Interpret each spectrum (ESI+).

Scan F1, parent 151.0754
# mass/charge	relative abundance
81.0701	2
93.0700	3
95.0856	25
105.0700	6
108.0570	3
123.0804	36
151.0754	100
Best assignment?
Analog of 4-Methylcatechol (Cc1ccc(O)c(O)c1); mass difference +26.0157, +C2H2. Likely C9H10O2, observed as [M+H]+. Probably C2H2 more (two carbons and a double bond); the site is not known. Retention time: 12.3 min.
Assigned peaks: 81.0701 = C6H9+ loss of C3H2O2 | 93.0700 = C7H9+ loss of C2H2O2 | 95.0856 = C7H11+ loss of C2O2 | 105.0700 = C8H9+ loss of CH2O2 | 123.0804 = C8H11O+ loss of CO | 151.0754 = precursor

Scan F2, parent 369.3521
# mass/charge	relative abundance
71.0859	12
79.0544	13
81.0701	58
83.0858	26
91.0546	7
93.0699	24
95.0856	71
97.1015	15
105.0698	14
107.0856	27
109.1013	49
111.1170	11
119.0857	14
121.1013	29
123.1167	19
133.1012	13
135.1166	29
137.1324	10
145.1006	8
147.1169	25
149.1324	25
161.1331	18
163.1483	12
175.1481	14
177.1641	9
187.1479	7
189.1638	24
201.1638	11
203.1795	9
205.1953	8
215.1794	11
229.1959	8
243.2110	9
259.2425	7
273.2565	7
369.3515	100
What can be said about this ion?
The ion is C27H45+. Class: Steroids and steroid derivatives. Retention time: 12.1 min.
Assigned peaks: 71.0859 = C5H11+ | 79.0544 = C6H7+ | 81.0701 = C6H9+ | 83.0858 = C6H11+ | 91.0546 = C7H7+ | 93.0699 = C7H9+ | 95.0856 = C7H11+ | 97.1015 = C7H13+ | 105.0698 = C8H9+ | 107.0856 = C8H11+ | 109.1013 = C8H13+ | 111.1170 = C8H15+ | 119.0857 = C9H11+ | 123.1167 = C9H15+ | 133.1012 = C10H13+ | 137.1324 = C10H17+ | 145.1006 = C11H13+ | 147.1169 = C11H15+ | 149.1324 = C11H17+ | 161.1331 = C12H17+ | 163.1483 = C12H19+ | 175.1481 = C13H19+ loss of C14H26 | 177.1641 = C13H21+ loss of C14H24 | 187.1479 = C14H19+ loss of C13H26 | 189.1638 = C14H21+ loss of C13H24 | 201.1638 = C15H21+ loss of C12H24 | 203.1795 = C15H23+ loss of C12H22 | 205.1953 = C15H25+ loss of C12H20 | 215.1794 = C16H23+ loss of C11H22 | 229.1959 = C17H25+ loss of C10H20 | 243.2110 = C18H27+ loss of C9H18 | 259.2425 = C19H31+ loss of C8H14 | 369.3515 = precursor

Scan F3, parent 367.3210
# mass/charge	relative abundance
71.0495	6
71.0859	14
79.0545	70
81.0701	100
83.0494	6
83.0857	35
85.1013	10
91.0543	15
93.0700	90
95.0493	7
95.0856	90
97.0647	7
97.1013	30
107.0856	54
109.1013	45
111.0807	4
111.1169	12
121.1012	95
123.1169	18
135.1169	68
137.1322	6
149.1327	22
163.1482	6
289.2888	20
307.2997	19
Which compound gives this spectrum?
Level 3: related to the [M+H-H2O]+ ion of Avocadene 1-acetate, C=CCCCCCCCCCCCC(O)CC(O)COC(C)=O, with +C4H8 (+56.0626 Da). That gives C23H43O3+. Most simply C4H8 more (longer chain), position undetermined. The scaffold is a hypothesis. Retention time: 12.3 min.
Assigned peaks: 71.0495 = C4H7O+ | 79.0545 = C6H7+ | 81.0701 = C6H9+ | 83.0494 = C5H7O+ | 83.0857 = C6H11+ | 91.0543 = C7H7+ | 93.0700 = C7H9+ | 95.0493 = C6H7O+ | 95.0856 = C7H11+ | 97.0647 = C6H9O+ | 97.1013 = C7H13+ | 107.0856 = C8H11+ | 109.1013 = C8H13+ | 111.0807 = C7H11O+ | 123.1169 = C9H15+ | 137.1322 = C10H17+ | 149.1327 = C11H17+ | 163.1482 = C12H19+ | 289.2888 = C21H37+ loss of C2H6O3 | 307.2997 = C21H39O+ loss of C2H4O2

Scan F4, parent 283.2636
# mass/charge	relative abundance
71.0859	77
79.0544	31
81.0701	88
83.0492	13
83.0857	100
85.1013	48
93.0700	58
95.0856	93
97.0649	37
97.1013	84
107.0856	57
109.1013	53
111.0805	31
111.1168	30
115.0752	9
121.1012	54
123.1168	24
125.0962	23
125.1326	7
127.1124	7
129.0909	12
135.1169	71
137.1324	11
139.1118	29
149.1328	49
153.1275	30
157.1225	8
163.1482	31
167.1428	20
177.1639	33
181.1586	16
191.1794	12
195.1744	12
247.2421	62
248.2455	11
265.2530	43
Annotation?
Level 3: C18H34O2 | [M+H]+ | FA 18:1 or isomer. Compound class: fatty acid. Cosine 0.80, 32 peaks. Retention time: 12.1 min.
Assigned peaks: 71.0859 = C5H11+ | 79.0544 = C6H7+ | 81.0701 = C6H9+ | 83.0857 = C6H11+ | 85.1013 = C6H13+ loss of C12H22O2 | 93.0700 = C7H9+ loss of C11H26O2 | 95.0856 = C7H11+ loss of C11H24O2 | 97.0649 = C6H9O+ loss of C12H26O | 97.1013 = C7H13+ loss of C11H22O2 | 107.0856 = C8H11+ loss of C10H24O2 | 109.1013 = C8H13+ loss of C10H22O2 | 111.0805 = C7H11O+ loss of C11H24O | 111.1168 = C8H15+ loss of C10H20O2 | 123.1168 = C9H15+ loss of C9H20O2 | 125.0962 = C8H13O+ loss of C10H22O | 137.1324 = C10H17+ loss of C8H18O2 | 139.1118 = C9H15O+ loss of C9H20O | 149.1328 = C11H17+ loss of C7H18O2 | 167.1428 = C11H19O+ loss of C7H16O | 247.2421 = C18H31+ loss of 2 H2O | 265.2530 = C18H33O+ loss of H2O

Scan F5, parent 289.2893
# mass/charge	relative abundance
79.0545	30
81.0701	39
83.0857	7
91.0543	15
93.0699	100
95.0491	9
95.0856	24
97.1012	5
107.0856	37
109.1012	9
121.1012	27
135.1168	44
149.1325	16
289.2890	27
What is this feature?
The ion is C21H37+. Retention time: 12.1 min.
Assigned peaks: 79.0545 = C6H7+ | 81.0701 = C6H9+ | 83.0857 = C6H11+ | 91.0543 = C7H7+ loss of C14H30 | 93.0699 = C7H9+ loss of C14H28 | 95.0856 = C7H11+ loss of C14H26 | 97.1012 = C7H13+ loss of C14H24 | 107.0856 = C8H11+ loss of C13H26 | 109.1012 = C8H13+ loss of C13H24 | 149.1325 = C11H17+ loss of C10H20 | 289.2890 = precursor

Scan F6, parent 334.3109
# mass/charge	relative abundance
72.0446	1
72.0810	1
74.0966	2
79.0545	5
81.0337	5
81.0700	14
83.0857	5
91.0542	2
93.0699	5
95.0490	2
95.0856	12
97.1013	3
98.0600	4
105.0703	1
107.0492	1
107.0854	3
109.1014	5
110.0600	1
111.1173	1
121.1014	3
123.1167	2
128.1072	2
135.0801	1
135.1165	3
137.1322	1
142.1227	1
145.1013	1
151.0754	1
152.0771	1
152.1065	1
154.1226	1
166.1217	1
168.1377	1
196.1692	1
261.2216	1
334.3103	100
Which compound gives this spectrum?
The ion is C22H40NO+. Retention time: 12.3 min.
Assigned peaks: 72.0446 = C3H6NO+ | 72.0810 = C4H10N+ | 74.0966 = C4H12N+ | 79.0545 = C6H7+ | 81.0337 = C5H5O+ | 81.0700 = C6H9+ | 83.0857 = C6H11+ | 91.0542 = C7H7+ | 93.0699 = C7H9+ | 95.0490 = C6H7O+ | 95.0856 = C7H11+ | 97.1013 = C7H13+ | 98.0600 = C5H8NO+ | 105.0703 = C8H9+ | 107.0492 = C7H7O+ | 107.0854 = C8H11+ | 109.1014 = C8H13+ | 110.0600 = C6H8NO+ | 111.1173 = C8H15+ | 123.1167 = C9H15+ | 128.1072 = C7H14NO+ | 135.0801 = C9H11O+ loss of C13H29N | 137.1322 = C10H17+ loss of C12H23NO | 142.1227 = C8H16NO+ loss of C14H24 | 145.1013 = C11H13+ loss of C11H27NO | 152.1065 = C9H14NO+ loss of C13H26 | 154.1226 = C9H16NO+ loss of C13H24 | 166.1217 = C10H16NO+ loss of C12H24 | 168.1377 = C10H18NO+ loss of C12H22 | 196.1692 = C12H22NO+ loss of C10H18 | 261.2216 = C18H29O+ loss of C4H11N | 334.3103 = precursor

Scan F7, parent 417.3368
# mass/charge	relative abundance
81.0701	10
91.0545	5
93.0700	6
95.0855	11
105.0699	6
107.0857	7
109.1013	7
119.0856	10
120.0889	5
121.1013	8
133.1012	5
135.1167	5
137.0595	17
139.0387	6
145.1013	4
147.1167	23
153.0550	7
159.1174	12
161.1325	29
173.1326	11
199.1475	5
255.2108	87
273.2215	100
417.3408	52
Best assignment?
Tentative: Tigogenin (C27H44O3, [M+H]+), CC1CCC2(OC1)OC1CC3C4CCC5CC(O)CCC5(C)C4CCC3(C)C1C2C, or a close isomer. Belongs to Lipids and lipid-like molecules > Prenol lipids. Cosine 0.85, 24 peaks. Retention time: 12.1 min.
Assigned peaks: 81.0701 = C6H9+ | 91.0545 = C7H7+ | 93.0700 = C7H9+ | 95.0855 = C7H11+ | 105.0699 = C8H9+ | 107.0857 = C8H11+ | 109.1013 = C8H13+ | 119.0856 = C9H11+ | 133.1012 = C10H13+ | 145.1013 = C11H13+ | 147.1167 = C11H15+ | 159.1174 = C12H15+ | 161.1325 = C12H17+ | 173.1326 = C13H17+ | 199.1475 = C15H19+ | 255.2108 = C19H27+ loss of C8H18O3 | 273.2215 = C19H29O+ loss of C8H16O2 | 417.3408 = precursor

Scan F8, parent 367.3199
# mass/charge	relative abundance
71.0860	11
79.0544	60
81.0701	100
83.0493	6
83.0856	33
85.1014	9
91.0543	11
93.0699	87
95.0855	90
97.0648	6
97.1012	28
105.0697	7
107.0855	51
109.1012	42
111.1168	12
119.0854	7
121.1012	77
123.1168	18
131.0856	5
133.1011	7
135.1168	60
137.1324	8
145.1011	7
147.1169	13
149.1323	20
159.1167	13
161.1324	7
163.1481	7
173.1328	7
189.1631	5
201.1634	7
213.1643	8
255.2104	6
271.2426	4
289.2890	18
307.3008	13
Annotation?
The ion is C23H43O3+. Retention time: 12.3 min.
Assigned peaks: 71.0860 = C5H11+ | 79.0544 = C6H7+ | 81.0701 = C6H9+ | 83.0493 = C5H7O+ | 83.0856 = C6H11+ | 85.1014 = C6H13+ | 91.0543 = C7H7+ | 93.0699 = C7H9+ | 95.0855 = C7H11+ | 97.0648 = C6H9O+ | 97.1012 = C7H13+ | 105.0697 = C8H9+ | 107.0855 = C8H11+ | 109.1012 = C8H13+ | 111.1168 = C8H15+ | 119.0854 = C9H11+ | 123.1168 = C9H15+ | 131.0856 = C10H11+ | 133.1011 = C10H13+ | 137.1324 = C10H17+ | 145.1011 = C11H13+ | 147.1169 = C11H15+ | 149.1323 = C11H17+ | 159.1167 = C12H15+ | 161.1324 = C12H17+ | 163.1481 = C12H19+ | 173.1328 = C13H17+ loss of C10H26O3 | 189.1631 = C14H21+ loss of C9H22O3 | 201.1634 = C15H21+ loss of C8H22O3 | 271.2426 = C20H31+ loss of C3H12O3 | 289.2890 = C21H37+ loss of C2H6O3

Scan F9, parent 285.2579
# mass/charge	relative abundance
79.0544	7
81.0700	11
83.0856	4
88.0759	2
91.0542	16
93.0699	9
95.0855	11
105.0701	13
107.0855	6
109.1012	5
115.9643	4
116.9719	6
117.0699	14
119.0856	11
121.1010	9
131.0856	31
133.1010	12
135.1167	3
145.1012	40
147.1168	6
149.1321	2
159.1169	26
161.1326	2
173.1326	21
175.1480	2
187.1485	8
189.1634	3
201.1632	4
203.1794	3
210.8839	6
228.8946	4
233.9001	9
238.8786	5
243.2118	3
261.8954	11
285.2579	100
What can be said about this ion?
The ion is C21H33+. Retention time: 12.3 min.
Assigned peaks: 79.0544 = C6H7+ | 81.0700 = C6H9+ | 83.0856 = C6H11+ | 91.0542 = C7H7+ loss of C14H26 | 93.0699 = C7H9+ loss of C14H24 | 95.0855 = C7H11+ loss of C14H22 | 105.0701 = C8H9+ loss of C13H24 | 107.0855 = C8H11+ loss of C13H22 | 109.1012 = C8H13+ loss of C13H20 | 117.0699 = C9H9+ loss of C12H24 | 119.0856 = C9H11+ loss of C12H22 | 131.0856 = C10H11+ loss of C11H22 | 133.1010 = C10H13+ loss of C11H20 | 145.1012 = C11H13+ loss of C10H20 | 147.1168 = C11H15+ loss of C10H18 | 149.1321 = C11H17+ loss of C10H16 | 159.1169 = C12H15+ loss of C9H18 | 161.1326 = C12H17+ loss of C9H16 | 173.1326 = C13H17+ loss of C8H16 | 175.1480 = C13H19+ loss of C8H14 | 187.1485 = C14H19+ loss of C7H14 | 189.1634 = C14H21+ loss of C7H12 | 201.1632 = C15H21+ loss of C6H12 | 203.1794 = C15H23+ loss of C6H10 | 243.2118 = C18H27+ loss of C3H6 | 285.2579 = precursor

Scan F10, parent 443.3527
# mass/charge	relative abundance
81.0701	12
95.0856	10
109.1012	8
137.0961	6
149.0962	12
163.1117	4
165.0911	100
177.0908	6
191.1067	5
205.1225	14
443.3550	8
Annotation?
The ion is C29H47O3+. Class: Prenol lipids. Retention time: 12.2 min.
Assigned peaks: 81.0701 = C6H9+ | 95.0856 = C7H11+ | 109.1012 = C8H13+ | 137.0961 = C9H13O+ | 149.0962 = C10H13O+ | 163.1117 = C11H15O+ | 165.0911 = C10H13O2+ | 177.0908 = C11H13O2+ | 191.1067 = C12H15O2+ | 205.1225 = C13H17O2+ | 443.3550 = precursor

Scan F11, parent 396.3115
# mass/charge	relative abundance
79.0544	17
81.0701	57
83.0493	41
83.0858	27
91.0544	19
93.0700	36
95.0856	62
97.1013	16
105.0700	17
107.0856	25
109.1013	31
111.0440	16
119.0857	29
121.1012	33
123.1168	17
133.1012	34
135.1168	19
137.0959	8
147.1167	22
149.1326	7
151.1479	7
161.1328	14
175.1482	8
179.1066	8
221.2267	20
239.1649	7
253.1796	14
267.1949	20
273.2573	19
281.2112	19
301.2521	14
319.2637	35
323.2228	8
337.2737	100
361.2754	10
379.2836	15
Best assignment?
Likely formula C23H38O4 ([M+NH4]+, ion C23H42NO4+). Retention time: 12.2 min.
Assigned peaks: 79.0544 = C6H7+ | 81.0701 = C6H9+ | 83.0493 = C5H7O+ | 83.0858 = C6H11+ | 91.0544 = C7H7+ | 93.0700 = C7H9+ | 95.0856 = C7H11+ | 97.1013 = C7H13+ | 105.0700 = C8H9+ | 107.0856 = C8H11+ | 109.1013 = C8H13+ | 111.0440 = C6H7O2+ | 119.0857 = C9H11+ | 123.1168 = C9H15+ | 133.1012 = C10H13+ | 137.0959 = C9H13O+ | 147.1167 = C11H15+ | 149.1326 = C11H17+ | 151.1479 = C11H19+ | 161.1328 = C12H17+ | 175.1482 = C13H19+ | 179.1066 = C11H15O2+ | 221.2267 = C16H29+ loss of C7H13NO4 | 239.1649 = C14H23O3+ loss of C9H19NO | 253.1796 = C15H25O3+ loss of C8H17NO | 267.1949 = C16H27O3+ loss of C7H15NO | 273.2573 = C20H33+ loss of C3H9NO4 | 281.2112 = C17H29O3+ loss of C6H13NO | 301.2521 = C21H33O+ loss of C2H9NO3 | 319.2637 = C21H35O2+ loss of C2H7NO2 | 323.2228 = C19H31O4+ loss of C4H11N | 337.2737 = C21H37O3+ loss of C2H5NO | 379.2836 = C23H39O4+ loss of NH3

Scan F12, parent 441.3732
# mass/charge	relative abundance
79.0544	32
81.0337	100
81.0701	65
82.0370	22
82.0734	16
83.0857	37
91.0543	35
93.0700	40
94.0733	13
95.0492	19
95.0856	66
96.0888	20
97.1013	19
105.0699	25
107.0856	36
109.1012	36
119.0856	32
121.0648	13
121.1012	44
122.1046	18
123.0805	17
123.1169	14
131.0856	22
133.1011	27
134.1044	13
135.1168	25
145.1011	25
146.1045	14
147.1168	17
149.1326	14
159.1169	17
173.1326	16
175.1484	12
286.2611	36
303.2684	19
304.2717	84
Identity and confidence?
The ion is C30H49O2+. Retention time: 12.3 min.
Ranked candidates for C30H48O2 [M+H]+: Duryne, C#CC(O)C=CCCCCCCCCCC=CCCCCCCCCCC=CC(O)C#C 0.19 | triaconta-4,15,27-trien-1,29-diyne-3,26-diol, C#CC=CC(O)CCCCCCCCCC=CCCCCCCCCCC=CC(O)C#C 0.08 | something else 0.73
Assigned peaks: 79.0544 = C6H7+ | 81.0337 = C5H5O+ | 81.0701 = C6H9+ | 83.0857 = C6H11+ | 91.0543 = C7H7+ | 93.0700 = C7H9+ | 95.0492 = C6H7O+ | 95.0856 = C7H11+ | 97.1013 = C7H13+ | 105.0699 = C8H9+ | 107.0856 = C8H11+ | 109.1012 = C8H13+ | 119.0856 = C9H11+ | 121.0648 = C8H9O+ | 123.0805 = C8H11O+ | 123.1169 = C9H15+ | 131.0856 = C10H11+ | 133.1011 = C10H13+ | 145.1011 = C11H13+ | 147.1168 = C11H15+ | 149.1326 = C11H17+ | 159.1169 = C12H15+ | 173.1326 = C13H17+ | 175.1484 = C13H19+ | 303.2684 = C21H35O+ loss of C9H14O

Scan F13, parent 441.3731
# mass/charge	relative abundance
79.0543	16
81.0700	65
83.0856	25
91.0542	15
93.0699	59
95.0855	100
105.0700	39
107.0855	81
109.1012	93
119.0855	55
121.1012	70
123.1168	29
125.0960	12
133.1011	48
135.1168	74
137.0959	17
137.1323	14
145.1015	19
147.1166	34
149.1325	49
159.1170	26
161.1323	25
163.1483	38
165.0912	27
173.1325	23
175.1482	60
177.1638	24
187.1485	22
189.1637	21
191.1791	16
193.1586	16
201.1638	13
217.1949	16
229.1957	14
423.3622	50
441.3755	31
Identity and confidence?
The ion is C30H49O2+. Class: Prenol lipids. Retention time: 12.1 min.
Assigned peaks: 79.0543 = C6H7+ | 81.0700 = C6H9+ | 83.0856 = C6H11+ | 91.0542 = C7H7+ | 93.0699 = C7H9+ | 95.0855 = C7H11+ | 105.0700 = C8H9+ | 107.0855 = C8H11+ | 109.1012 = C8H13+ | 119.0855 = C9H11+ | 123.1168 = C9H15+ | 125.0960 = C8H13O+ | 133.1011 = C10H13+ | 137.0959 = C9H13O+ | 137.1323 = C10H17+ | 145.1015 = C11H13+ | 147.1166 = C11H15+ | 149.1325 = C11H17+ | 159.1170 = C12H15+ | 161.1323 = C12H17+ | 163.1483 = C12H19+ | 165.0912 = C10H13O2+ | 173.1325 = C13H17+ | 175.1482 = C13H19+ | 177.1638 = C13H21+ | 187.1485 = C14H19+ | 189.1637 = C14H21+ | 191.1791 = C14H23+ | 193.1586 = C13H21O+ | 201.1638 = C15H21+ | 217.1949 = C16H25+ | 229.1957 = C17H25+ | 423.3622 = C30H47O+ loss of H2O | 441.3755 = precursor

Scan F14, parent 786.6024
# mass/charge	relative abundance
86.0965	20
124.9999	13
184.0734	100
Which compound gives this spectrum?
PC 36:2, C44H84NO8P, [M+H]+; phosphatidylcholine by its class-specific fragments. Retention time: 12.2 min.
Assigned peaks: 86.0965 = C5H12N+ | 124.9999 = C2H6O4P+ | 184.0734 = C5H15NO4P+

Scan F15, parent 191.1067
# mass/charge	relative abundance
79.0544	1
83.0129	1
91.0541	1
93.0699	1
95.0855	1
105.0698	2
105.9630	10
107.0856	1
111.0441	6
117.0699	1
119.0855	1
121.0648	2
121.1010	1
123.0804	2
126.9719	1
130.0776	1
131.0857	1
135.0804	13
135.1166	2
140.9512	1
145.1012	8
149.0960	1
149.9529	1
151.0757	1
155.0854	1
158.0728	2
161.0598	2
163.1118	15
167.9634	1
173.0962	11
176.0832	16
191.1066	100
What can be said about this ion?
The ion is C12H15O2+. Retention time: 12.3 min.
Assigned peaks: 79.0544 = C6H7+ loss of C6H8O2 | 83.0129 = C4H3O2+ loss of C8H12 | 91.0541 = C7H7+ loss of C5H8O2 | 93.0699 = C7H9+ loss of C5H6O2 | 95.0855 = C7H11+ loss of C5H4O2 | 105.0698 = C8H9+ loss of C4H6O2 | 107.0856 = C8H11+ loss of C4H4O2 | 111.0441 = C6H7O2+ loss of C6H8 | 117.0699 = C9H9+ loss of C3H6O2 | 119.0855 = C9H11+ loss of C3H4O2 | 121.0648 = C8H9O+ loss of C4H6O | 123.0804 = C8H11O+ loss of C4H4O | 131.0857 = C10H11+ loss of C2H4O2 | 135.0804 = C9H11O+ loss of C3H4O | 145.1012 = C11H13+ loss of CH2O2 | 149.0960 = C10H13O+ loss of C2H2O | 151.0757 = C9H11O2+ loss of C3H4 | 155.0854 = C12H11+ loss of 2 H2O | 158.0728 = C11H10O+• | 161.0598 = C10H9O2+ loss of C2H6 | 163.1118 = C11H15O+ loss of CO | 173.0962 = C12H13O+ loss of H2O | 176.0832 = C11H12O2+• | 191.1066 = precursor

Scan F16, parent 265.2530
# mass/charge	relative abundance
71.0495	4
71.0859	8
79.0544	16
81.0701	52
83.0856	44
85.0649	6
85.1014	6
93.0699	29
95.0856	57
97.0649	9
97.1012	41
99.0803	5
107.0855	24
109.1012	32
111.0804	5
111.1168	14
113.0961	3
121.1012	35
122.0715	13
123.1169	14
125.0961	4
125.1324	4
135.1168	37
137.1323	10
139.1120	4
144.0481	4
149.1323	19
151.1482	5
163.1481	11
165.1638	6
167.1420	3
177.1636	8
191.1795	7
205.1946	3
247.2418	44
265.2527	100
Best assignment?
The ion is C18H33O+. Class: Fatty Acyls. Retention time: 12.1 min.
Assigned peaks: 71.0495 = C4H7O+ loss of C14H26 | 71.0859 = C5H11+ loss of C13H22O | 79.0544 = C6H7+ loss of C12H26O | 81.0701 = C6H9+ loss of C12H24O | 83.0856 = C6H11+ loss of C12H22O | 85.0649 = C5H9O+ loss of C13H24 | 85.1014 = C6H13+ loss of C12H20O | 93.0699 = C7H9+ loss of C11H24O | 95.0856 = C7H11+ loss of C11H22O | 97.0649 = C6H9O+ loss of C12H24 | 97.1012 = C7H13+ loss of C11H20O | 99.0803 = C6H11O+ loss of C12H22 | 107.0855 = C8H11+ loss of C10H22O | 109.1012 = C8H13+ loss of C10H20O | 111.0804 = C7H11O+ loss of C11H22 | 111.1168 = C8H15+ loss of C10H18O | 113.0961 = C7H13O+ loss of C11H20 | 123.1169 = C9H15+ loss of C9H18O | 125.0961 = C8H13O+ loss of C10H20 | 125.1324 = C9H17+ loss of C9H16O | 137.1323 = C10H17+ loss of C8H16O | 139.1120 = C9H15O+ loss of C9H18 | 149.1323 = C11H17+ loss of C7H16O | 151.1482 = C11H19+ loss of C7H14O | 163.1481 = C12H19+ loss of C6H14O | 165.1638 = C12H21+ loss of C6H12O | 177.1636 = C13H21+ loss of C5H12O | 191.1795 = C14H23+ loss of C4H10O | 205.1946 = C15H25+ loss of C3H8O | 247.2418 = C18H31+ loss of H2O | 265.2527 = precursor

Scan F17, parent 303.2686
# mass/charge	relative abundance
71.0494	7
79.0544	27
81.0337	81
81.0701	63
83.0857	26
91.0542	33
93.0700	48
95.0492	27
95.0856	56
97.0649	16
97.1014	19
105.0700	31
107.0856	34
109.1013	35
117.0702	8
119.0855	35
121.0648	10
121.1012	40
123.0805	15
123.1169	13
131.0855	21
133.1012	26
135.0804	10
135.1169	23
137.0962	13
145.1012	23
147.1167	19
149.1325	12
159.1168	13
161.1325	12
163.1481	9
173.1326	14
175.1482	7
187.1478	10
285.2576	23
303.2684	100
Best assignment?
The ion is C21H35O+. Retention time: 12.3 min.
Assigned peaks: 71.0494 = C4H7O+ | 79.0544 = C6H7+ | 81.0337 = C5H5O+ | 81.0701 = C6H9+ | 83.0857 = C6H11+ | 91.0542 = C7H7+ | 93.0700 = C7H9+ | 95.0492 = C6H7O+ | 95.0856 = C7H11+ | 97.0649 = C6H9O+ | 97.1014 = C7H13+ | 105.0700 = C8H9+ loss of C13H26O | 107.0856 = C8H11+ loss of C13H24O | 109.1013 = C8H13+ loss of C13H22O | 117.0702 = C9H9+ loss of C12H26O | 119.0855 = C9H11+ loss of C12H24O | 121.0648 = C8H9O+ loss of C13H26 | 123.0805 = C8H11O+ loss of C13H24 | 123.1169 = C9H15+ loss of C12H20O | 131.0855 = C10H11+ loss of C11H24O | 133.1012 = C10H13+ loss of C11H22O | 135.0804 = C9H11O+ loss of C12H24 | 137.0962 = C9H13O+ loss of C12H22 | 145.1012 = C11H13+ loss of C10H22O | 147.1167 = C11H15+ loss of C10H20O | 149.1325 = C11H17+ loss of C10H18O | 159.1168 = C12H15+ loss of C9H20O | 161.1325 = C12H17+ loss of C9H18O | 163.1481 = C12H19+ loss of C9H16O | 173.1326 = C13H17+ loss of C8H18O | 175.1482 = C13H19+ loss of C8H16O | 187.1478 = C14H19+ loss of C7H16O | 285.2576 = C21H33+ loss of H2O | 303.2684 = precursor

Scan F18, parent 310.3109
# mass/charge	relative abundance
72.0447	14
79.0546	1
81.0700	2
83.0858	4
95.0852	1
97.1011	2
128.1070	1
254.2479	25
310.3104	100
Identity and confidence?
Likely formula C20H39NO ([M+H]+, ion C20H40NO+). Retention time: 12.2 min.
Assigned peaks: 72.0447 = C3H6NO+ | 79.0546 = C6H7+ | 81.0700 = C6H9+ | 83.0858 = C6H11+ | 95.0852 = C7H11+ | 97.1011 = C7H13+ | 128.1070 = C7H14NO+ loss of C13H26 | 254.2479 = C16H32NO+ loss of C4H8 | 310.3104 = precursor

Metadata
The study covers: Homo sapiens, Solanum lycopersicum
Mass spectrometer: Q Exactive
Preparation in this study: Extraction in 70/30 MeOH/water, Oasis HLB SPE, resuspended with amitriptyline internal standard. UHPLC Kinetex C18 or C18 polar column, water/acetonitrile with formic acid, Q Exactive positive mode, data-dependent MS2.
Study design: Benchmark dataset of mixtures of four extracts (human serum reference material, two human fecal samples, tomato seedling) combined at defined ratios. Runs were acquired on a Q Exactive under three chromatographic conditions to test ordination methods on gradients of sample proportions.
Group: mixture percent fecal 1_fecal 2_tomato_serum: 50_50_0_0
Extract: 70/30 methanol/water, SPE
Method: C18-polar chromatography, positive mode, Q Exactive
Material: mixture of extracts
Project: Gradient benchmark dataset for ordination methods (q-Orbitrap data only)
